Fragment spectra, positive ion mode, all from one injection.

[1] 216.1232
>40%: m/z 70.0654 [C4H8N+]	114.0549 [C5H8NO2+]	116.0706 [C5H10NO2+]	198.1124 [C10H16NO3+]
10-40%: m/z 55.0547 [C4H7+]	83.0493 [C5H7O+]	152.1070 [C9H14NO+]	216.1227 [C10H18NO4+ precursor]
<10%: m/z 69.0701	72.0810	84.0808 [C5H10N+]	86.0965 [C5H12N+]	93.0278	113.0708	142.0499	156.1016	180.1016 [C10H14NO2+]	199.1151
The ion is C10H18NO4+. Confidence 1.00. RT = 1.3 min

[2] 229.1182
>40%: m/z 69.0702 [C5H9+]	86.0965 [C5H12N+]	87.0553 [C3H7N2O+]	97.0648 [C6H9O+]	116.0705 [C5H10NO2+]	133.0607 [C4H9N2O3+]	212.0915 [C10H14NO4+]
10-40%: m/z 55.0183 [C3H3O+]	70.0654 [C4H8N+]	72.0811 [C4H10N+]	83.0492 [C5H7O+]	88.0393 [C3H6NO2+]	184.0970 [C9H14NO3+]
<10%: m/z 70.0735	84.0444 [C4H6NO+]	114.0915 [C6H12NO+]	116.0344 [C4H6NO3+]	126.0913 [C7H12NO+]	130.0860 [C6H12NO2+]	154.0864 [C8H12NO2+]	166.0862 [C9H12NO2+]	229.1185 [C10H17N2O4+ precursor]
C10H17N2O4+; most likely C10H16N2O4 as [M+H]+. No structure assigned. Confidence 0.98. RT = 1.3 min.
Possible structures for C10H16N2O4 [M+H]+ (probability): CCCC=CC(=O)NC(CC(N)=O)C(=O)O (in silico) (0.17); something else (0.83)

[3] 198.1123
>40%: m/z 70.0654 [C4H8N+]	83.0492 [C5H7O+]	114.0550 [C5H8NO2+]	116.0706 [C5H10NO2+]
10-40%: m/z 55.0547 [C4H7+]	72.0812 [C4H10N+]	125.0024	138.0550 [C7H8NO2+]	152.1067 [C9H14NO+]	156.0655 [C7H10NO3+]	180.0654	180.1018 [C10H14NO2+]	198.1127 [C10H16NO3+ precursor]
<10%: m/z 58.0656 [C3H8N+]	74.0967 [C4H12N+]	85.0285 [C4H5O2+]	86.0965 [C5H12N+]	95.0493 [C6H7O+]	98.0600 [C5H8NO+]	152.0708 [C8H10NO2+]	158.0024	174.9853
The ion is C10H16NO3+. Confidence 1.00. Co-elutes with scan 1, which gives this ion as a fragment: possibly formed in the source. RT = 1.3 min

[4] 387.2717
>40%: m/z 70.0654 [C4H8N+]	72.0810 [C4H10N+]
10-40%: m/z 84.0809 [C5H10N+]	86.0965 [C5H12N+]	89.0597	116.0705 [C5H10NO2+]	133.0860	171.1491 [C9H19N2O+]	175.1192 [C6H15N4O2+]	189.1232 [C8H17N2O3+]	199.1442 [C10H19N2O2+]	229.1537	271.1760 [C12H23N4O3+]	274.1873 [C11H24N5O3+]	387.2766
<10%: m/z 84.0443 [C4H6NO+]	87.0445 [C4H7O2+]	98.0969 [C6H12N+]	126.0916 [C7H12NO+]	129.1021 [C6H13N2O+]	239.1503 [C11H19N4O2+]	252.1343
C17H35N6O4+; most likely C17H34N6O4 as [M+H]+. No structure assigned. Confidence 0.93. RT = 1.4 min

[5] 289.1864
>40%: m/z 176.1030 [C6H14N3O3+]	289.1865 [C12H25N4O4+ precursor]
10-40%: m/z 70.0654 [C4H8N+]	86.0965 [C5H12N+]	98.0600 [C5H8NO+]	130.0975 [C5H12N3O+]	230.1388 [C11H20NO4+]
<10%: m/z 60.0561	71.0494 [C4H7O+]	72.0811 [C4H10N+]	84.0810 [C5H10N+]	116.0706 [C5H10NO2+]	116.0818	130.0500	132.1019	141.0657 [C6H9N2O2+]	158.0924 [C6H12N3O2+]	177.1071	184.1332 [C10H18NO2+]	209.1286 [C11H17N2O2+]	212.1287 [C11H18NO3+]	229.1547 [C11H21N2O3+]
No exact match. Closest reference: 2-(2-amino-5-carbamimidamidopentanamido)-3-methylpentanoic acid, CCC(C)C(NC(=O)C(N)CCCN=C(N)N)C(=O)O ([M+H]+ 288.2030), shifted by +0.9840 (+O -HN). (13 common, 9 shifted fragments) That gives C12H24N4O4 ([M+H]+). The link is tentative. RT = 1.4 min

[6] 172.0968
>40%: m/z 55.0547 [C4H7+]	83.0493 [C5H7O+]
10-40%: m/z 90.0550 [C3H8NO2+]	148.9771	149.9405
<10%: m/z 69.0702 [C5H9+]	72.0447	72.0811	84.0524	88.0393	89.0710	90.9032	112.0756 [C6H10NO+]	122.0193	125.9608	126.0913 [C7H12NO+]	129.0740	130.9663	131.9300	140.0705	150.0148	172.0970 [C8H14NO3+ precursor]
C8H14NO3+; most likely C8H13NO3 as [M+H]+. No structure assigned. Confidence 0.95. RT = 1.4 min

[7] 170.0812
>40%: m/z 100.0757 [C5H10NO+]	128.0706 [C6H10NO2+]	152.0707 [C8H10NO2+]
10-40%: m/z 72.0811 [C4H10N+]	82.0653 [C5H8N+]	124.0757 [C7H10NO+]	128.0342 [C5H6NO3+]
<10%: m/z 55.0547	57.0340	58.0656	70.0654	72.0446	82.0289	83.0493 [C5H7O+]	86.0601 [C4H8NO+]	110.0601 [C6H8NO+]	111.0441 [C6H7O2+]	129.0741	142.0864 [C7H12NO2+]	170.0813 [C8H12NO3+ precursor]
The ion is C8H12NO3+. Confidence 1.00. RT = 1.4 min

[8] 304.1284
>40%: m/z 111.0553 [C5H7N2O+]	139.0502 [C6H7N2O2+]
10-40%: m/z 86.0965 [C5H12N+]	120.0807 [C8H10N+]	157.0609 [C6H9N2O3+]	304.1287 [C15H18N3O4+ precursor]
<10%: m/z 70.0654 [C4H8N+]	72.0810	83.0604	84.0810	112.0586	116.0706 [C5H10NO2+]	166.0867	174.0696	258.1233 [C14H16N3O2+]	286.1188
C15H18N3O4+; most likely C15H17N3O4 as [M+H]+. No structure assigned. Confidence 0.97. RT = 1.5 min.
Possible structures for C15H17N3O4 [M+H]+ (probability): O=C(NC(Cc1ccccc1)C(=O)O)C(O)Cc1cnc[nH]1 (in silico) (0.15); something else (0.85)

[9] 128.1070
>40%: m/z 84.0809 [C5H10N+]	109.0284	128.1069 [C7H14NO+ precursor]
10-40%: m/z 81.0336	82.0652 [C5H8N+]	110.0317
<10%: m/z 53.0391	55.0547	70.0654 [C4H8N+]	82.0369	83.0604	85.0841	100.0242	105.0034	110.0964 [C7H12N+]
The ion is C7H14NO+. Confidence 1.00. RT = 1.5 min

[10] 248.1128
>40%: m/z 86.0965 [C5H12N+]	88.0393 [C3H6NO2+]	116.0342 [C4H6NO3+]	134.0447 [C4H8NO4+]
10-40%: m/z 69.0702 [C5H9+]	72.0810 [C4H10N+]	74.0238 [C2H4NO2+]	87.0997	110.0236 [C5H4NO2+]	118.0863 [C5H12NO2+]	132.1019 [C6H14NO2+]	166.0862 [C9H12NO2+]	184.0968 [C9H14NO3+]	201.1233	202.1437	230.1024 [C10H16NO5+]
<10%: m/z 85.0649 [C5H9O+]	98.0236 [C4H4NO2+]	130.0863 [C6H12NO2+]	156.1020 [C8H14NO2+]	185.1000	231.1056
C10H18NO6+; most likely C10H17NO6 as [M+H]+. No structure assigned. Class: Carboxylic acids and derivatives. Confidence 0.96. RT = 1.5 min

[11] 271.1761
>40%: m/z 97.0648 [C6H9O+]	158.0925 [C6H12N3O2+]	175.1190 [C6H15N4O2+]	271.1761 [C12H23N4O3+ precursor]
10-40%: m/z 70.0654 [C4H8N+]
<10%: m/z 60.0560	69.0701	72.0810 [C4H10N+]	112.0869 [C5H10N3+]	114.1026 [C5H12N3+]	115.0865	116.0706 [C5H10NO2+]	130.0862 [C6H12NO2+]	130.0974 [C5H12N3O+]	157.1084	176.1229	211.1441 [C11H19N2O2+]	212.1282 [C11H18NO3+]	253.1656	254.1495 [C12H20N3O3+]
C12H23N4O3+; most likely C12H22N4O3 as [M+H]+. No structure assigned. Confidence 0.94. RT = 1.5 min.
Possible structures for C12H22N4O3 [M+H]+ (probability): CCCC=CC(=O)NC(CCCNC(=N)N)C(=O)O (in silico) (0.11); something else (0.89)

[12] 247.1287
>40%: m/z 86.0965 [C5H12N+]
10-40%: m/z 69.0702 [C5H9+]	88.0393 [C3H6NO2+]	110.0236 [C5H4NO2+]	116.0341 [C4H6NO3+]	132.1019 [C6H14NO2+]	134.0447 [C4H8NO4+]	166.0862 [C9H12NO2+]	184.0967 [C9H14NO3+]	201.1233 [C9H17N2O3+]	230.1022 [C10H16NO5+]
<10%: m/z 72.0810 [C4H10N+]	74.0238	85.0648 [C5H9O+]	87.0998	98.0235 [C4H4NO2+]	118.0862 [C5H12NO2+]	124.0393	130.0863	156.1017 [C8H14NO2+]	202.1432	212.0915 [C10H14NO4+]
The ion is C10H19N2O5+. May be an in-source fragment. Confidence 1.00. RT = 1.5 min

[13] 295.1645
>40%: m/z 136.0757 [C8H10NO+]
10-40%: m/z 120.0807 [C8H10N+]	295.1649 [C15H23N2O4+ precursor]
<10%: m/z 84.0445 [C4H6NO+]	85.0648	86.0964 [C5H12N+]	91.0542 [C7H7+]	102.0550	102.0913	119.0492 [C8H7O+]	121.0648 [C8H9O+]	130.0499	130.0863 [C6H12NO2+]	132.1019 [C6H14NO2+]	137.0791	148.0603	148.0967	166.0862 [C9H12NO2+]	278.1378 [C15H20NO4+]
Putatively H-Tyr-Leu-OH (C15H22N2O4, [M+H]+): CC(C)CC(NC(=O)C(N)Cc1ccc(O)cc1)C(=O)O A positional isomer or stereoisomer could give the same spectrum. RT = 1.5 min

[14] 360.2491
>40%: m/z 72.0811 [C4H10N+]	86.0965 [C5H12N+]	130.0863 [C6H12NO2+]	147.1128 [C6H15N2O2+]	168.1384	186.1489 [C10H20NO2+]	360.2504 [C17H34N3O5+ precursor]
10-40%: m/z 70.0654 [C4H8N+]	84.0809 [C5H10N+]	118.0862	129.1022 [C6H13N2O+]	197.1284	214.1439 [C11H20NO3+]	215.1389	342.2389
<10%: m/z 69.0701	84.0445 [C4H6NO+]	87.0441	102.0551 [C4H8NO2+]	116.0705 [C5H10NO2+]	129.0657 [C5H9N2O2+]	196.1327
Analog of leucylvalyllysine (CC(C)CC(N)C(=O)NC(C(=O)NC(CCCCN)C(=O)O)C(C)C); mass difference +0.9840, +O -HN. (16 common, 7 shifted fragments) Formula C17H33N3O5, [M+H]+. The link is tentative. RT = 1.6 min

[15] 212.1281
>40%: m/z 116.0706 [C5H10NO2+]	212.1282 [C11H18NO3+ precursor]
10-40%: m/z 69.0702 [C5H9+]	70.0654 [C4H8N+]	72.0810 [C4H10N+]	97.0648 [C6H9O+]
<10%: m/z 83.0493 [C5H7O+]	84.0444	84.0808 [C5H10N+]	86.0964 [C5H12N+]	91.0542	100.0757 [C5H10NO+]	119.0492 [C8H7O+]	127.0368	129.1023	136.0756 [C8H10NO+]	152.0708 [C8H10NO2+]	166.0862	166.1227 [C10H16NO+]	167.1543	184.0970 [C9H14NO3+]	193.1332
The ion is C11H18NO3+. Confidence 1.00. RT = 1.6 min

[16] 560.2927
>40%: m/z 70.0654 [C4H8N+]	86.0965 [C5H12N+]	245.1131 [C10H17N2O5+]
10-40%: m/z 72.0810 [C4H10N+]	185.0918 [C8H13N2O3+]
<10%: m/z 74.0604	84.0449	84.0810 [C5H10N+]	110.0718	116.0710	129.1018 [C6H13N2O+]	130.0863 [C6H12NO2+]	141.0659	148.0609	148.0977	175.1083	187.1075 [C8H15N2O3+]	203.1020 [C8H15N2O4+]	229.1550	246.1169	298.1756 [C14H24N3O4+]
The ion is C24H42N5O10+. Class: Polypeptides. Confidence 1.00. RT = 1.6 min

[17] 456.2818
>40%: m/z 70.0654 [C4H8N+]	86.0965 [C5H12N+]	127.0866 [C6H11N2O+]	155.0816 [C7H11N2O2+]	187.1078 [C8H15N2O3+]	244.1291 [C10H18N3O4+]
10-40%: m/z 72.0811 [C4H10N+]	110.0714 [C5H8N3+]	185.1649 [C10H21N2O+]
<10%: m/z 84.0810 [C5H10N+]	116.0708	120.0806	129.1023 [C6H13N2O+]	171.1127	213.1596 [C11H21N2O2+]	215.1397 [C10H19N2O3+]	226.1187 [C10H16N3O3+]	227.1023 [C10H15N2O4+]	231.0981 [C9H15N2O5+]	245.1333	353.1833	456.2787 [C21H38N5O6+ precursor]
C21H38N5O6+; most likely C21H37N5O6 as [M+H]+. No structure assigned. Class: Polypeptides. Confidence 0.99. RT = 1.6 min

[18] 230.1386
>40%: m/z 69.0702 [C5H9+]	97.0648 [C6H9O+]	116.0706 [C5H10NO2+]	212.1282 [C11H18NO3+]
10-40%: m/z 70.0654 [C4H8N+]	72.0810 [C4H10N+]	83.0493 [C5H7O+]	84.0809 [C5H10N+]	87.0554	88.0394 [C3H6NO2+]	100.0757 [C5H10NO+]	134.0448 [C4H8NO4+]
<10%: m/z 85.0649 [C5H9O+]	98.0681	116.0342 [C4H6NO3+]	130.0863 [C6H12NO2+]	132.1019 [C6H14NO2+]	166.1227 [C10H16NO+]	184.0968 [C9H14NO3+]	212.0921	213.1313	230.1384 [C11H20NO4+ precursor]
C11H20NO4+; most likely C11H19NO4 as [M+H]+. No structure assigned. Confidence 0.99. RT = 1.6 min

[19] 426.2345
>40%: m/z 110.0713 [C5H8N3+]	213.0983 [C8H13N4O3+]
10-40%: m/z 70.0654 [C4H8N+]	72.0810 [C4H10N+]	186.1488 [C10H20NO2+]	426.2350 [C19H32N5O6+ precursor]
<10%: m/z 84.0809	86.0965 [C5H12N+]	111.0745	114.0914	116.0705	120.0810	129.1019	138.0662 [C6H8N3O+]	156.0771	168.1381 [C10H18NO+]	195.0876 [C8H11N4O2+]	214.1012	351.2033 [C17H27N4O4+]	408.2238
C19H32N5O6+; most likely C19H31N5O6 as [M+H]+. No structure assigned. Confidence 0.99. RT = 1.6 min.
Possible structures for C19H31N5O6 [M+H]+ (probability): CCCC(O)CC(=O)NC(C(=O)NC(Cc1cnc[nH]1)C(=O)NCC(=O)O)C(C)C (in silico) (0.18); something else (0.82)

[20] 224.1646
>40%: m/z 150.0914 [C9H12NO+]
10-40%: m/z 168.1019 [C9H14NO2+]	224.1645 [C13H22NO2+ precursor]
<10%: m/z 57.0703	59.0496 [C3H7O+]	73.0287	89.0597	105.0698	113.9639	131.0703	133.0646	136.1121	151.0950	155.9747	177.9566	196.1331	200.9723	206.1539
The ion is C13H22NO2+. Confidence 1.00. RT = 1.6 min

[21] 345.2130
>40%: m/z 70.0654 [C4H8N+]	72.0810 [C4H10N+]	86.0965 [C5H12N+]	186.1237 [C8H16N3O2+]
10-40%: m/z 84.0808 [C5H10N+]	88.0393 [C3H6NO2+]	89.0597 [C4H9O2+]	100.0757 [C5H10NO+]	116.0706 [C5H10NO2+]	127.0866 [C6H11N2O+]	129.1021 [C6H13N2O+]	130.0501 [C5H8NO3+]	133.0609 [C4H9N2O3+]	133.0860 [C6H13O3+]	141.1021 [C7H13N2O+]	169.0972 [C8H13N2O2+]	183.1129 [C9H15N2O2+]	187.1075 [C8H15N2O3+]	195.1490 [C11H19N2O+]	201.1234 [C9H17N2O3+]	214.1187 [C9H16N3O3+]	228.1343 [C10H18N3O3+]
C15H29N4O5+; most likely C15H28N4O5 as [M+H]+. No structure assigned. Confidence 0.94. RT = 1.7 min

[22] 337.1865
>40%: m/z 110.0713 [C5H8N3+]	156.0769 [C6H10N3O2+]
10-40%: m/z 70.0654 [C4H8N+]	72.0810 [C4H10N+]	86.0965 [C5H12N+]	154.1227 [C9H16NO+]	337.1856 [C16H25N4O4+ precursor]
<10%: m/z 84.0445	84.0810	95.0604	120.0808 [C8H10N+]	129.1022	157.0810	166.0862
C16H25N4O4+; most likely C16H24N4O4 as [M+H]+. No structure assigned. Class: Carboxylic acids and derivatives. Confidence 0.98. RT = 1.7 min

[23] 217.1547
>40%: m/z 72.0810 [C4H10N+]	86.0965 [C5H12N+]	146.1175 [C7H16NO2+]
10-40%: m/z 84.0809 [C5H10N+]	129.1023 [C6H13N2O+]	157.1336 [C8H17N2O+]
<10%: m/z 55.0547 [C4H7+]	69.0703	70.0654 [C4H8N+]	73.0844	84.9596	101.1071	116.0705	130.0653	147.1213	155.0699	159.0920	172.1334	188.0704	217.1525 [C10H21N2O3+ precursor]
C10H21N2O3+; most likely C10H20N2O3 as [M+H]+. No structure assigned. Confidence 0.95. RT = 1.7 min

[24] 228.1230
>40%: m/z 116.0706 [C5H10NO2+]
10-40%: m/z 67.0546 [C5H7+]	70.0654 [C4H8N+]	71.0494 [C4H7O+]	113.0597 [C6H9O2+]	182.1175 [C10H16NO2+]	210.1125 [C11H16NO3+]	211.0864	228.1230 [C11H18NO4+ precursor]
<10%: m/z 58.0656	72.0810	84.0809	85.0648 [C5H9O+]	86.0964 [C5H12N+]	95.0492 [C6H7O+]	97.0647 [C6H9O+]	114.0552	116.1068	123.1168	129.1023	181.0971	182.0832
C11H18NO4+; most likely C11H17NO4 as [M+H]+. No structure assigned. Class: Carboxylic acids and derivatives. Confidence 0.88. RT = 1.7 min.
Possible structures for C11H17NO4 [M+H]+ (probability): CC(=CC(=O)N1CCCC1C(=O)O)CCO (in silico) (0.11); O=C(O)C1CCCN1C(=O)CC=CCCO (in silico) (0.06); something else (0.83)

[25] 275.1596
>40%: m/z 158.1176 [C8H16NO2+]
10-40%: m/z 84.0809 [C5H10N+]	86.0965 [C5H12N+]	186.1125 [C9H16NO3+]
<10%: m/z 58.0656	69.0701	70.0654 [C4H8N+]	72.0810 [C4H10N+]	74.0603 [C3H8NO+]	84.0445	90.0550	102.0549	120.0808 [C8H10N+]	129.0657	129.1020	130.0860	136.0756	146.1177	159.1211	197.1284 [C10H17N2O2+]	239.1497	257.1487
C12H23N2O5+; most likely C12H22N2O5 as [M+H]+. No structure assigned. Confidence 0.94. RT = 1.7 min.
Possible structures for C12H22N2O5 [M+H]+ (probability): CCC(C)C(NC(=O)C(C)O)C(=O)NC(C)C(=O)O (in silico) (0.13); something else (0.87)

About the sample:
Source given for the study: environmental samples
Mass spectrometer: Q Exactive
Preparation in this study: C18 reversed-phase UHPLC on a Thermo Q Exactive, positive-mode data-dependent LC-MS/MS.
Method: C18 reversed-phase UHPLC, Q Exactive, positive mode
Project: EMP 500 Metabolomics
Tags: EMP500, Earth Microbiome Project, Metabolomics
